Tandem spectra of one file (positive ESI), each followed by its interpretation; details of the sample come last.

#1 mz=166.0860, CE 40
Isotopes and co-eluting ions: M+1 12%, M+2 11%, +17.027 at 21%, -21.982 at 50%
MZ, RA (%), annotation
50.067, 6, 
54.034, 7, C3H4N+
78.905, 8, 
79.054, 8, C6H7+
84.045, 10, C4H6NO+
120.081, 100, C8H10N+
124.087, 19, 
Interpretation: C9H12NO2+; most likely C9H11NO2 as [M+H]+. No structure assigned. Eluted at 3.4 min.
Possible structures for C9H11NO2 [M+H]+ (probability): Phenylalanine, NC(Cc1ccccc1)C(=O)O: 19% | something else: 81%

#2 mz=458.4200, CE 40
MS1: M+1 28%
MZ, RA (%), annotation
55.055, 11, C4H7+
57.070, 48, C4H9+
59.049, 14, C3H7O+
69.070, 11, C5H9+
71.086, 37, C5H11+
81.070, 21, C6H9+
83.086, 13, C6H11+
85.101, 26, C6H13+
95.086, 19, C7H11+
98.096, 88, C6H12N+
99.100, 25, 
114.091, 15, C6H12NO+
116.107, 30, C6H14NO+
156.138, 66, C9H18NO+
157.142, 31, 
174.149, 100, C9H20NO2+
175.153, 51, 
326.314, 29, 
Interpretation: C27H56NO4+; most likely C27H55NO4 as [M+H]+. No structure assigned. Likely class: Fatty Acyls. Eluted at 3.4 min.

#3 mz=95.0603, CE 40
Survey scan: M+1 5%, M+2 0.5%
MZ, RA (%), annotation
54.034, 100, C3H4N+
55.054, 8, C4H7+
60.980, 5, 
67.054, 6, 
95.060, 51, C5H7N2+ (precursor)
Interpretation: The ion is C5H7N2+. Eluted at 3.5 min.

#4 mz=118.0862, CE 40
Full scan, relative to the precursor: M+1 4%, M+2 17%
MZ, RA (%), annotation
55.055, 8, C4H7+
72.081, 100, C4H10N+
Interpretation: The ion is C5H12NO2+. Likely class: Carboxylic acids and derivatives. Eluted at 3.6 min.

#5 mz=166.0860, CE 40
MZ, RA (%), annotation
71.080, 8, 
120.081, 100, C8H10N+
124.087, 21, 
137.173, 7, 
156.088, 8, 
166.085, 10, C9H12NO2+ (precursor)
Interpretation: C9H12NO2+; most likely C9H11NO2 as [M+H]+. No structure assigned. Eluted at 3.6 min.
Possible structures for C9H11NO2 [M+H]+ (probability): Phenylalanine, NC(Cc1ccccc1)C(=O)O: 28% | something else: 72%

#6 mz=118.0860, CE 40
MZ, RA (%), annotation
55.055, 10, C4H7+
72.081, 100, C4H10N+
Interpretation: The ion is C5H12NO2+. Likely class: Carboxylic acids and derivatives. Eluted at 3.8 min.

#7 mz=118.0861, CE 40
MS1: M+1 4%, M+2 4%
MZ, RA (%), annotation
55.055, 9, C4H7+
72.081, 100, C4H10N+
Interpretation: The ion is C5H12NO2+. Likely class: Carboxylic acids and derivatives. Eluted at 4.0 min.

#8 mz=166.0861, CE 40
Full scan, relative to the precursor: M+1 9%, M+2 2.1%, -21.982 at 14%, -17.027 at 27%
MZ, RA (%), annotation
94.065, 5, C6H8N+
120.081, 60, C8H10N+
123.068, 26, C7H9NO+•
124.087, 6, 
151.063, 44, C8H9NO2+•
166.086, 100, C9H12NO2+ (precursor)
Interpretation: C9H12NO2+; most likely C9H11NO2 as [M+H]+. No structure assigned. Eluted at 4.0 min.
Possible structures for C9H11NO2 [M+H]+ (probability): Phenylalanine, NC(Cc1ccccc1)C(=O)O: 11% | something else: 89%

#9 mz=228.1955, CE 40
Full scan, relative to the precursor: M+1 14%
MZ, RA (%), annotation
55.055, 23, C4H7+
67.054, 36, C5H7+
69.070, 18, C5H9+
79.054, 7, C6H7+
81.070, 43, C6H9+
83.086, 36, C6H11+
91.054, 5, C7H7+
93.070, 11, C7H9+
95.086, 100, C7H11+
97.065, 5, C6H9O+
97.101, 12, C7H13+
107.085, 6, C8H11+
109.101, 53, C8H13+
119.086, 9, C9H11+
123.117, 8, C9H15+
133.101, 12, C10H13+
147.117, 5, C11H15+
175.147, 11, C13H19+
Interpretation: The ion is C13H26NO2+. Eluted at 4.0 min.

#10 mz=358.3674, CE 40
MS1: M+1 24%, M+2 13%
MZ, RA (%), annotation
57.070, 7, C4H9+
70.065, 11, 
71.086, 5, C5H11+
85.101, 3, C6H13+
88.076, 26, 
102.091, 8, 
106.086, 20, 
314.342, 2, C20H44NO+
340.357, 19, C22H46NO+
358.368, 100, C22H48NO2+ (precursor)
Interpretation: The ion is C22H48NO2+. Eluted at 4.1 min.

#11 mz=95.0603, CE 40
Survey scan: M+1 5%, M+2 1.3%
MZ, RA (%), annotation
54.034, 100, C3H4N+
67.054, 13, 
95.061, 50, C5H7N2+ (precursor)
Interpretation: The ion is C5H7N2+. Eluted at 4.1 min.

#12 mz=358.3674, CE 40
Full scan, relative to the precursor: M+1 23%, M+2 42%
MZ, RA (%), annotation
57.070, 37, C4H9+
58.073, 5, 
70.065, 41, 
71.068, 11, 
71.086, 25, C5H11+
72.089, 5, 
85.101, 15, C6H13+
88.076, 100, 
89.079, 23, 
95.086, 5, C7H11+
102.091, 25, 
103.095, 9, 
106.086, 79, 
107.090, 19, 
315.345, 9, 
341.361, 95, 
Interpretation: The ion is C22H48NO2+. Eluted at 4.1 min.

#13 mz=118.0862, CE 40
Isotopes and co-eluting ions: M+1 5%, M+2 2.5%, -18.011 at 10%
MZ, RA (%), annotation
55.055, 9, C4H7+
72.081, 100, C4H10N+
Interpretation: The ion is C5H12NO2+. Likely class: Carboxylic acids and derivatives. Eluted at 4.2 min.

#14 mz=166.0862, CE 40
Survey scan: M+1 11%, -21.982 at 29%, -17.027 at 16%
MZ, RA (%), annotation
50.936, 4, 
120.081, 100, C8H10N+
123.068, 12, C7H9NO+•
124.087, 9, 
143.036, 7, 
151.063, 21, C8H9NO2+•
166.086, 80, C9H12NO2+ (precursor)
Interpretation: C9H12NO2+; most likely C9H11NO2 as [M+H]+. No structure assigned. Eluted at 4.2 min.
Possible structures for C9H11NO2 [M+H]+ (probability): Phenylalanine, NC(Cc1ccccc1)C(=O)O: 18% | something else: 82%

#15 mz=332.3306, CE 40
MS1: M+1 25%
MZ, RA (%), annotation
58.065, 42, C3H8N+
59.069, 7, 
91.054, 100, C7H7+
92.058, 44, 
240.269, 17, C16H34N+
241.272, 38, 
Interpretation: Benzyl-dimethyl-tetradecylammonium, CCCCCCCCCCCCCC[N+](C)(C)Cc1ccccc1 or a close isomer (C23H42N, [M]+). Likely class: Benzene and substituted derivatives. Eluted at 4.2 min.
Possible structures for C23H42N [M]+ (probability): Benzyl-dimethyl-tetradecylammonium, CCCCCCCCCCCCCC[N+](C)(C)Cc1ccccc1: 95% | something else: 5%

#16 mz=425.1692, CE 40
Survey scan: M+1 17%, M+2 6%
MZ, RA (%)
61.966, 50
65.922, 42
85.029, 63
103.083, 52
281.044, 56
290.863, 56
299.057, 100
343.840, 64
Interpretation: Unknown. Eluted at 4.3 min.

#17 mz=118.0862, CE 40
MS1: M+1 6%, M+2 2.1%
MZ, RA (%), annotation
55.055, 10, C4H7+
72.081, 100, C4H10N+
Interpretation: The ion is C5H12NO2+. Likely class: Carboxylic acids and derivatives. Eluted at 4.3 min.

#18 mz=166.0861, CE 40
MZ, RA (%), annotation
103.055, 7, C8H7+
119.020, 7, 
120.020, 20, C7H4O2+•
120.081, 100, C8H10N+
123.068, 6, 
124.087, 8, 
138.031, 12, 
143.036, 19, 
151.063, 6, 
161.048, 7, 
166.086, 15, C9H12NO2+ (precursor)
Interpretation: C9H12NO2+; most likely C9H11NO2 as [M+H]+. No structure assigned. Eluted at 4.4 min.
Possible structures for C9H11NO2 [M+H]+ (probability): Phenylalanine, NC(Cc1ccccc1)C(=O)O: 33% | something else: 67%

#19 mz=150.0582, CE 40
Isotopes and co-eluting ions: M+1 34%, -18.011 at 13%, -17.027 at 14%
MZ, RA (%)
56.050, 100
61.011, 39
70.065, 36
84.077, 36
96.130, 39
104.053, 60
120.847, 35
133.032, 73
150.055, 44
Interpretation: Unassigned. Eluted at 4.4 min.

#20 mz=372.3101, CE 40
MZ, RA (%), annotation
57.070, 8, C4H9+
59.049, 21, C3H7O+
59.061, 15, 
60.081, 11, C3H10N+
85.028, 100, C4H5O2+
87.044, 6, C4H7O2+
89.060, 73, 
104.869, 6, 
112.896, 15, 
114.893, 6, 
133.086, 15, 
283.263, 23, C18H35O2+
313.733, 6, 
Interpretation: The ion is C21H42NO4+. Likely class: Fatty Acyls. Eluted at 4.5 min.

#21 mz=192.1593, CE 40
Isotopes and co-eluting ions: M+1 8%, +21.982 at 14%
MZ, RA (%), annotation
55.054, 4, 
59.049, 16, C3H7O+
69.070, 5, 
70.065, 4, 
81.070, 6, C6H9+
98.096, 68, C6H12N+
114.091, 8, C6H12NO+
116.107, 24, C6H14NO+
138.128, 4, C9H16N+
156.138, 36, C9H18NO+
174.149, 100, C9H20NO2+
192.159, 53, C9H22NO3+ (precursor)
Interpretation: Putatively Triisopropanolamine (C9H21NO3, [M+H]+): CC(O)CN(CC(C)O)CC(C)O Stereochemistry is not determined. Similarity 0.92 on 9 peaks. Eluted at 4.5 min.

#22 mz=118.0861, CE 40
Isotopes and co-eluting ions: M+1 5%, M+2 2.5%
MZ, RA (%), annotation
55.055, 9, C4H7+
72.081, 100, C4H10N+
Interpretation: The ion is C5H12NO2+. Likely class: Carboxylic acids and derivatives. Eluted at 4.5 min.

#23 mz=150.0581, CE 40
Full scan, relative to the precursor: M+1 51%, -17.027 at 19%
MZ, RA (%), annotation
56.050, 100, C3H6N+
61.011, 56, C2H5S+
102.055, 60, C4H8NO2+
104.053, 87, C4H10NS+
132.102, 48, 
133.032, 79, C5H9O2S+
150.055, 46, 
Interpretation: Putatively Methionine (C5H11NO2S, [M+H]+): CSCCC(N)C(=O)O. Belongs to Carboxylic acids and derivatives. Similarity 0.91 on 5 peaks. Eluted at 4.6 min.

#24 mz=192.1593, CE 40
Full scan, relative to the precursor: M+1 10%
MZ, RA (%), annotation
55.055, 5, 
59.049, 15, C3H7O+
69.070, 5, 
81.070, 5, C6H9+
98.096, 74, C6H12N+
114.091, 7, C6H12NO+
116.107, 24, C6H14NO+
138.128, 5, C9H16N+
156.138, 36, C9H18NO+
174.149, 100, C9H20NO2+
192.159, 51, C9H22NO3+ (precursor)
Interpretation: [M+H]+, C9H21NO3, CC(O)CN(CC(C)O)CC(C)O, Triisopropanolamine [level 2]. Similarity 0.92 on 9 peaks. Eluted at 4.7 min.

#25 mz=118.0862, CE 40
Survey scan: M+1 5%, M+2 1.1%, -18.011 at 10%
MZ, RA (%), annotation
55.055, 11, C4H7+
72.081, 100, C4H10N+
Interpretation: The ion is C5H12NO2+. Likely class: Carboxylic acids and derivatives. Eluted at 4.7 min.

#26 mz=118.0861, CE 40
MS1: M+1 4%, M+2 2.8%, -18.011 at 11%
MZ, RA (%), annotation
56.050, 52, C3H6N+
65.039, 24, C5H5+
73.060, 35, 
74.060, 100, C3H8NO+
74.079, 93, 
92.049, 16, 
102.035, 14, 
102.055, 18, C4H8NO2+
Interpretation: The ion is C5H12NO2+. Eluted at 4.8 min.

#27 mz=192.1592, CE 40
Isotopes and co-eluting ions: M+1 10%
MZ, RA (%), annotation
59.049, 14, C3H7O+
81.070, 6, C6H9+
98.096, 62, C6H12N+
114.091, 6, C6H12NO+
116.107, 20, C6H14NO+
138.128, 4, C9H16N+
156.138, 35, C9H18NO+
174.149, 100, C9H20NO2+
192.159, 47, C9H22NO3+ (precursor)
Interpretation: Putatively Triisopropanolamine (C9H21NO3, [M+H]+): OC(C)CN(CC(C)O)CC(C)O. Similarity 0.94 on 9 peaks. Eluted at 4.9 min.

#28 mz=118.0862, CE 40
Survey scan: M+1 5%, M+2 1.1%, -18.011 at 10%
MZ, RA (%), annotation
55.055, 8, C4H7+
72.081, 100, C4H10N+
Interpretation: The ion is C5H12NO2+. Likely class: Carboxylic acids and derivatives. Eluted at 4.9 min.

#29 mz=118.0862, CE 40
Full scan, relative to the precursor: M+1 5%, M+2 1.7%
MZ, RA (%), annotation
56.050, 48, C3H6N+
64.003, 11, 
65.039, 23, C5H5+
73.060, 30, 
74.060, 100, C3H8NO+
74.079, 96, 
97.069, 11, 
102.055, 22, C4H8NO2+
Interpretation: The ion is C5H12NO2+. Eluted at 5.0 min.

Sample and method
Species: Mus musculus
MS platform: Thermo Q Exactive Orbitrap
Study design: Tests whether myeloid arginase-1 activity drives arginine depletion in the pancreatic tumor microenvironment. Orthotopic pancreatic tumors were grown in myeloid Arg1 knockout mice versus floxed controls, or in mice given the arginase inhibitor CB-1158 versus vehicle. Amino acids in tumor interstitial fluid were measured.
Treatment: arginase inhibitor CB-1158
Time: 2 hours after treatment
Material: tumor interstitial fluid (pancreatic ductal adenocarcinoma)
Dose: 100 mg/kg
Sample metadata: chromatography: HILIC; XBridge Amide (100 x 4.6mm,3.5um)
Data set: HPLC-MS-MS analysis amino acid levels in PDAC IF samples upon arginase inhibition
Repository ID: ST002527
